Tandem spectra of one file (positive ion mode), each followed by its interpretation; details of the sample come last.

{"SpectrumId": "S1", "PrecursorMz": 185.0795, "Charge": "1+", "ions": [[125.057, 13], [126.061, 2], [127.037, 1], [139.037, 1], [142.958, 2], [153.052, 52, "C8H9O3+"], [154.060, 20], [155.031, 1], [155.068, 5, "C8H11O3+"], [163.940, 2], [167.079, 1], [167.104, 1], [169.049, 2], [170.055, 4], [185.080, 100, "C9H13O4+ (precursor)"]]}
Result: The ion is C9H13O4+. Likely class: Phenols. May be an in-source fragment. tR 2.3 min.

{"SpectrumId": "S2", "PrecursorMz": 313.1424, "Charge": "1+", "ions": [[125.091, 8], [131.047, 25, "C9H7O+"], [132.053, 26], [149.057, 37], [199.074, 14, "C13H11O2+"], [200.075, 9], [211.075, 51, "C14H11O2+"], [211.166, 9], [237.091, 41, "C16H13O2+"], [253.089, 48], [253.122, 100, "C17H17O2+"], [254.126, 19], [269.118, 10, "C17H17O3+"], [275.212, 8], [289.074, 12], [295.133, 70, "C19H19O3+"], [296.136, 18], [307.080, 9]]}
Result: C19H21O4+; most likely C19H20O4 as [M+H]+. No structure assigned. tR 3.3 min.

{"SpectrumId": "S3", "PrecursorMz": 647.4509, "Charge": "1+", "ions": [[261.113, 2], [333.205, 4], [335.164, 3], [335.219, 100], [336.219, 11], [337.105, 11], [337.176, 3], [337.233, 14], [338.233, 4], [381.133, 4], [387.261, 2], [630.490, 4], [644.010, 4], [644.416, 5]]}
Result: The ion is C36H64NaO8+. tR 4.1 min.

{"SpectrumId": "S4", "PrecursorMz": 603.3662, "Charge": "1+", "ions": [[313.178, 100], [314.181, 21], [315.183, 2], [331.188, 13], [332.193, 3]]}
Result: The ion is C36H52NaO6+. tR 5.2 min.

{"SpectrumId": "S5", "PrecursorMz": 407.3672, "Charge": "1+", "ions": [[121.098, 13], [123.114, 10], [133.093, 9], [137.129, 10], [149.129, 14], [161.131, 14, "C12H17+"], [175.144, 11], [191.180, 17, "C14H23+"], [203.180, 90, "C15H23+"], [204.182, 27], [217.194, 11, "C16H25+"], [218.198, 9], [231.197, 7], [255.211, 12, "C19H27+"], [269.222, 13], [331.089, 8], [405.162, 18], [407.366, 100, "C30H47+ (precursor)"]]}
Result: The ion is C30H47+. tR 6.4 min.

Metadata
Source: Homo sapiens
Mass spectrometer: maXis
Sample: clinical group: healthy; material: skin
Study: DrugMetabolism
Tags: fecal, urine, skin, healthy subjects, drug metabolism
